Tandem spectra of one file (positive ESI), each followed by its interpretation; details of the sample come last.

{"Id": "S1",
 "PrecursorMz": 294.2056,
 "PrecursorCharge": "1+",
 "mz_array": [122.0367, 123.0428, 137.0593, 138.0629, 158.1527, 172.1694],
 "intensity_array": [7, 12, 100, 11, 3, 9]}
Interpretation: Ion formula C17H28NO3+; adduct and structure open. Estimated probability 1.00. Eluted at 6.1 min.
Peaks: m/z 172.1694 C10H22NO+ (loss of C7H6O2); m/z 137.0593 C8H9O2+ (loss of C9H19NO); m/z 123.0428 C7H7O2+ (loss of C10H21NO)

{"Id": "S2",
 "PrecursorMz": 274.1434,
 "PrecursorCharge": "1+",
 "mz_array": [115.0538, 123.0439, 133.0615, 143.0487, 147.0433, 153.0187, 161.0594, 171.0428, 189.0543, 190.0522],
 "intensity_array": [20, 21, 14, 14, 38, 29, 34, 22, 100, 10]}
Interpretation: Ion formula C16H20NO3+; adduct and structure open. Estimated probability 1.00. Eluted at 4.8 min.
Peaks: m/z 189.0543 C11H9O3+ (loss of C5H11N); m/z 171.0428 C11H7O2+ (loss of C5H13NO); m/z 161.0594 C10H9O2+ (loss of C6H11NO); m/z 147.0433 C9H7O2+ (loss of C7H13NO); m/z 143.0487 C10H7O+ (loss of C6H13NO2); m/z 123.0439 C7H7O2+ (loss of C9H13NO); m/z 115.0538 C9H7+ (loss of C7H13NO3)

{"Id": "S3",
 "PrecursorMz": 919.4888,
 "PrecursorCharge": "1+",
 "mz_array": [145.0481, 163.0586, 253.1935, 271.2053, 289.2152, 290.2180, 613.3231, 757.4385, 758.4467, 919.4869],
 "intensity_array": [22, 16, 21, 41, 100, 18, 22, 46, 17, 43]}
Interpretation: Ion formula C45H75O19+; adduct and structure open. Estimated probability 0.95. Eluted at 4.3 min.
Peaks: m/z 919.4869 C45H75O19+ (precursor); m/z 757.4385 C39H65O14+ (loss of C6H10O5); m/z 613.3231 C31H49O12+; m/z 289.2152 C19H29O2+; m/z 271.2053 C19H27O+; m/z 253.1935 C19H25+; m/z 163.0586 C6H11O5+

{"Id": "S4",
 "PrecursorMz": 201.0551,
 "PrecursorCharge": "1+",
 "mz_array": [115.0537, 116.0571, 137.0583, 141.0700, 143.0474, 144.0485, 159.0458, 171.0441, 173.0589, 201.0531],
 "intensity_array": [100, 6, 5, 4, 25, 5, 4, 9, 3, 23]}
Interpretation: Ion formula C12H9O3+; adduct and structure open. Estimated probability 1.00. Eluted at 6.1 min.
Peaks: m/z 201.0531 C12H9O3+ (precursor); m/z 171.0441 C11H7O2+ (loss of CH2O); m/z 115.0537 C9H7+ (loss of C3H2O3)
Chance of each structure: Piperic Acid, O=C(O)C=CC=Cc1ccc2c(c1)OCO2 as [M+H-H2O]+ (30%); 4-(1,3-benzodioxol-5-ylmethylidene)cyclobut-2-en-1-one, O=C1C=CC1=Cc1ccc2c(c1)OCO2 as [M+H]+ (3%); not listed (67%)

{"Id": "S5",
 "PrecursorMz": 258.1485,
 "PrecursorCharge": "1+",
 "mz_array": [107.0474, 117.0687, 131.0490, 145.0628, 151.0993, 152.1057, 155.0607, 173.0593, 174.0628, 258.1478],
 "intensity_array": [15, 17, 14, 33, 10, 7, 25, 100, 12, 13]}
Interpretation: Ion formula C16H20NO2+; adduct and structure open. Estimated probability 1.00. Eluted at 5.2 min.
Peaks: m/z 258.1478 C16H20NO2+ (precursor); m/z 173.0593 C11H9O2+ (loss of C5H11N); m/z 152.1057 C9H14NO+ (loss of C7H6O); m/z 131.0490 C9H7O+ (loss of C7H13NO); m/z 117.0687 C9H9+ (loss of C7H11NO2)

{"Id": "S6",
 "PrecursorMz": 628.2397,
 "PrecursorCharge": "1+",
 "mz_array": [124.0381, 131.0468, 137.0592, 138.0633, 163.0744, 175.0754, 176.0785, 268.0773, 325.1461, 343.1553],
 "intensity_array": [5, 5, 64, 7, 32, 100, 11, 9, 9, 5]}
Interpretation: Ion formula C32H38NO12+; adduct and structure open. Estimated probability 0.92. Eluted at 3.9 min.
Peaks: m/z 175.0754 C11H11O2+; m/z 163.0744 C10H11O2+; m/z 137.0592 C8H9O2+; m/z 124.0381 C6H6NO2+

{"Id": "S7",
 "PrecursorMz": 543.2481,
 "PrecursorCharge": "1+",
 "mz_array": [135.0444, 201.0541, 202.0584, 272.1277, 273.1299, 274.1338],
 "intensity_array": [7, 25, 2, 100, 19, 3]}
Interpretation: Ion formula C32H35N2O6+; adduct and structure open. Class: Benzodioxoles. Estimated probability 1.00. Eluted at 5.6 min.
Peaks: m/z 272.1277 C16H18NO3+; m/z 201.0541 C12H9O3+; m/z 135.0444 C8H7O2+

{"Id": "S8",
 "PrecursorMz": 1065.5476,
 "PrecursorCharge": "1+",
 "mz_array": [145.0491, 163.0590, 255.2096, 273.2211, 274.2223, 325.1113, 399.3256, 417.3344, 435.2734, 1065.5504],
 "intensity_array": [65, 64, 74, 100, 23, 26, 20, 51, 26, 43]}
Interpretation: [M+H-H2O]+ of C51H86O24: Tomatoside A, CC(CCC1(O)OC2CC3C4CCC5CC(OC6OC(CO)C(OC7OC(CO)C(O)C(O)C7OC7OC(CO)C(O)C(O)C7O)C(O)C6O)CCC5(C)C4CCC3(C)C2C1C)COC1OC(CO)C(O)C(O)C1O, or an isomer much like it. Class: Steroids and steroid derivatives. Estimated probability 0.97. Eluted at 4.5 min.
Peaks: m/z 1065.5504 C51H85O23+ (precursor); m/z 435.2734 C25H39O6+; m/z 417.3344 C27H45O3+; m/z 399.3256 C27H43O2+; m/z 325.1113 C12H21O10+; m/z 273.2211 C19H29O+; m/z 255.2096 C19H27+; m/z 163.0590 C6H11O5+; m/z 145.0491 C6H9O4+

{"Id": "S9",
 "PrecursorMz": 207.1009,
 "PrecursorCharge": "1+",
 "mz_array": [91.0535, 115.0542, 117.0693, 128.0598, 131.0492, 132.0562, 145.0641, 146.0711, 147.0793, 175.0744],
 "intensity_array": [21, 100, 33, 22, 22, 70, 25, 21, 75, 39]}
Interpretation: Ion formula C12H15O3+; adduct and structure open. Estimated probability 1.00. Eluted at 5.6 min.
Peaks: m/z 175.0744 C11H11O2+ (loss of CH4O); m/z 147.0793 C10H11O+ (loss of C2H4O2); m/z 145.0641 C10H9O+ (loss of C2H6O2); m/z 132.0562 C9H8O+•; m/z 131.0492 C9H7O+ (loss of C3H8O2); m/z 117.0693 C9H9+ (loss of C3H6O3); m/z 115.0542 C9H7+ (loss of C3H8O3); m/z 91.0535 C7H7+ (loss of C5H8O3)
Chance of each structure for C12H14O3 [M+H]+: 1,3-dimethoxy-5,6-dihydronaphthalen-2-ol, COc1cc2c(c(OC)c1O)C=CCC2 (7%); 4-[(1E)-buta-1,3-dienyl]-2,6-dimethoxyphenol, C=CC=Cc1cc(OC)c(O)c(OC)c1 (5%); not listed (88%)

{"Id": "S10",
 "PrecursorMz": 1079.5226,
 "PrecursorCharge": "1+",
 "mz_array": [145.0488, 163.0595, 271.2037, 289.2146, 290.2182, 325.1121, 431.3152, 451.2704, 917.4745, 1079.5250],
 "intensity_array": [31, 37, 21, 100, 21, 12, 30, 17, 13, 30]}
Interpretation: Ion formula C51H83O24+; adduct and structure open. Estimated probability 1.00. Eluted at 4.2 min.
Peaks: m/z 1079.5250 C51H83O24+ (precursor); m/z 431.3152 C27H43O4+; m/z 325.1121 C12H21O10+; m/z 289.2146 C19H29O2+; m/z 271.2037 C19H27O+; m/z 163.0595 C6H11O5+; m/z 145.0488 C6H9O4+
Chance of each structure for C51H84O25 [M+H-H2O]+: C=C(CCC1(O)OC2CC3C4CCC5CC(OC6OC(CO)C(OC7OC(CO)C(O)C(O)C7OC7OC(CO)C(O)C(O)C7O)C(O)C6O)C(O)CC5(C)C4CCC3(C)C2C1C)COC1OC(CO)C(O)C(O)C1O (15%); C=C(CCC1(O)OC2CC3C4CCC5CC(OC6OC(CO)C(OC7OC(CO)C(O)C(O)C7OC7OC(CO)C(O)C(O)C7O)C(O)C6O)CCC5(C)C4CC(O)C3(C)C2C1C)COC1OC(CO)C(O)C(O)C1O (6%); not listed (79%)

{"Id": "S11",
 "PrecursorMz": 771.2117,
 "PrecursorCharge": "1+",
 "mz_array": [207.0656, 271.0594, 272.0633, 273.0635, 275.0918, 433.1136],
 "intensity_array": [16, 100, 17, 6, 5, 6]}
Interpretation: Ion formula C37H39O18+; adduct and structure open. Class: Flavonoids. Estimated probability 0.99. Eluted at 4.3 min.
Peaks: m/z 433.1136 C21H21O10+; m/z 275.0918 C15H15O5+; m/z 271.0594 C15H11O5+; m/z 207.0656 C11H11O4+

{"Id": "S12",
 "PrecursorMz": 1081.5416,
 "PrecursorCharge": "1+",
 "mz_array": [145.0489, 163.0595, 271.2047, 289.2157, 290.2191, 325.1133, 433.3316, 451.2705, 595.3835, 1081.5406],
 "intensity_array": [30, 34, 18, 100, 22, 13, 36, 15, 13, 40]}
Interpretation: Level 3: related to the [M+H-H2O]+ ion of Tomatoside A, CC(CCC1(O)OC2CC3C4CCC5CC(OC6OC(CO)C(OC7OC(CO)C(O)C(O)C7OC7OC(CO)C(O)C(O)C7O)C(O)C6O)CCC5(C)C4CCC3(C)C2C1C)COC1OC(CO)C(O)C(O)C1O, with +O (+15.9949 Da). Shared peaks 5, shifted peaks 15. That gives C51H85O24+. Treat the relationship as a lead only. Eluted at 4.2 min.
Peaks: m/z 1081.5406 C51H85O24+ (precursor); m/z 595.3835 C33H55O9+; m/z 433.3316 C27H45O4+; m/z 325.1133 C12H21O10+; m/z 289.2157 C19H29O2+; m/z 271.2047 C19H27O+; m/z 163.0595 C6H11O5+; m/z 145.0489 C6H9O4+

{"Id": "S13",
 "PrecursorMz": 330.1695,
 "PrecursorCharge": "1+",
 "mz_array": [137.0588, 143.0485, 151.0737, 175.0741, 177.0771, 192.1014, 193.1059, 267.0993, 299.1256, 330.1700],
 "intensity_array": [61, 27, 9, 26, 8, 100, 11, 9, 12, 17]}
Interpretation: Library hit: Reticuline; C19H23NO4; [M+H]+; COc1ccc(CC2c3cc(O)c(OC)cc3CCN2C)cc1O. Eluted at 3.4 min.
Peaks: m/z 330.1700 C19H24NO4+ (precursor); m/z 299.1256 C18H19O4+ (loss of CH5N); m/z 267.0993 C17H15O3+ (loss of C2H9NO); m/z 192.1014 C11H14NO2+ (piece *C1c2cc(O)c(OC)cc2CCN1C); m/z 175.0741 C11H11O2+ (loss of C8H13NO2); m/z 143.0485 C10H7O+ (loss of C9H17NO3); m/z 137.0588 C8H9O2+ (piece *Cc1ccc(OC)c(O)c1)

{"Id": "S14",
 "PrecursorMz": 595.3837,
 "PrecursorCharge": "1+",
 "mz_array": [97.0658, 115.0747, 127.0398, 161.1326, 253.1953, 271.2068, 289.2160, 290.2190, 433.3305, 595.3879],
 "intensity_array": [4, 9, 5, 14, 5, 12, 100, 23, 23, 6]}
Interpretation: Ion C33H55O9+, likely [M+H]+ of C33H54O9; structure open. Estimated probability 0.93. Eluted at 4.2 min.
Peaks: m/z 595.3879 C33H55O9+ (precursor); m/z 433.3305 C27H45O4+ (loss of C6H10O5); m/z 289.2160 C19H29O2+; m/z 253.1953 C19H25+; m/z 161.1326 C12H17+; m/z 115.0747 C6H11O2+

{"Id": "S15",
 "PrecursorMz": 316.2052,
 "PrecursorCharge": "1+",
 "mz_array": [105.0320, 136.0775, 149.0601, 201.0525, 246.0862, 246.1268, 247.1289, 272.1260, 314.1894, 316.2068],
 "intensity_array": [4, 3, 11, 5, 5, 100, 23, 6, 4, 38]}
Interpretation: Ion formula C23H26N+; adduct and structure open. Estimated probability 0.96. Eluted at 5.6 min.
Peaks: m/z 316.2068 C23H26N+ (precursor); m/z 246.1268 C18H16N+ (loss of C5H10)

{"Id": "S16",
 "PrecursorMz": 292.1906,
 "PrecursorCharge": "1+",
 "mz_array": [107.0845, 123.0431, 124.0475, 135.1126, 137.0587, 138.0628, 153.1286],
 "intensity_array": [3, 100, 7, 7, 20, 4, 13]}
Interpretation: Ion formula C17H26NO3+; adduct and structure open. Estimated probability 0.96. Eluted at 5.7 min.
Peaks: m/z 137.0587 C8H9O2+ (loss of C9H17NO); m/z 123.0431 C7H7O2+ (loss of C10H19NO)

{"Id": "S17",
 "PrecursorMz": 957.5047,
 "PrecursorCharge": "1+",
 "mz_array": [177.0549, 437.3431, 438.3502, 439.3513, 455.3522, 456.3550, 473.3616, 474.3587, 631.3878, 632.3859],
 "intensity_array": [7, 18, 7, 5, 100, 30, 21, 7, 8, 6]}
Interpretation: Ion C48H77O19+, likely [M+H]+ of C48H76O19; structure open. Estimated probability 0.98. Eluted at 5.1 min.
Peaks: m/z 631.3878 C29H59O14+; m/z 473.3616 C30H49O4+; m/z 455.3522 C30H47O3+; m/z 177.0549 C10H9O3+

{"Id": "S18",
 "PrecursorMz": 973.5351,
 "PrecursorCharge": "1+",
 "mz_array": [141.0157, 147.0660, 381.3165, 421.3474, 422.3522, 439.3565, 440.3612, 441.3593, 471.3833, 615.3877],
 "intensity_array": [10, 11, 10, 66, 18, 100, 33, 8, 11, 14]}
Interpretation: Ion C49H81O19+, likely [M+H]+ of C49H80O19; structure open. Estimated probability 0.98. Eluted at 5.5 min.
Peaks: m/z 615.3877 C36H55O8+; m/z 471.3833 C31H51O3+; m/z 439.3565 C30H47O2+; m/z 421.3474 C30H45O+

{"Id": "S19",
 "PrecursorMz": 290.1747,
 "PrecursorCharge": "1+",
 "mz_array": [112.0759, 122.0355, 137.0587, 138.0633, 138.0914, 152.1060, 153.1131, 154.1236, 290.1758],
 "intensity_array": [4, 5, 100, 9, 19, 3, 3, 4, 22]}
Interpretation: Ion formula C17H24NO3+; adduct and structure open. Estimated probability 0.99. Eluted at 5.2 min.
Peaks: m/z 290.1758 C17H24NO3+ (precursor); m/z 138.0914 C8H12NO+ (loss of C9H12O2); m/z 137.0587 C8H9O2+ (loss of C9H15NO)

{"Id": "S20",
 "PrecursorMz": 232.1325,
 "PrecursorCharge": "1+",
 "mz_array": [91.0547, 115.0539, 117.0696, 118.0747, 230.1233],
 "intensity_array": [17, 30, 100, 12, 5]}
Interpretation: Ion formula C14H18NO2+; adduct and structure open. Estimated probability 0.92. Eluted at 3.1 min.
Peaks: m/z 117.0696 C9H9+ (loss of C5H9NO2); m/z 115.0539 C9H7+ (loss of C5H11NO2); m/z 91.0547 C7H7+ (loss of C7H11NO2)

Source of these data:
Source given for the study: food metagenome
Mass spectrometer: maXis
Study design: A reference collection of about 3500 food and beverage samples from the Global FoodOmics Project, analysed by untargeted LC-MS/MS to support a food-specific spectral search tool. The runs are not arranged as a controlled experiment with comparison groups.
Preparation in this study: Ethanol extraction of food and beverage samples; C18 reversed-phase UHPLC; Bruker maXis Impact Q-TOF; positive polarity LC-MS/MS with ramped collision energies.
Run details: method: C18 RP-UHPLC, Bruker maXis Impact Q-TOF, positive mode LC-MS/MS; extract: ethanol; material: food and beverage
Dataset: Global Foodomics dataset 3500
Keywords: food
MassIVE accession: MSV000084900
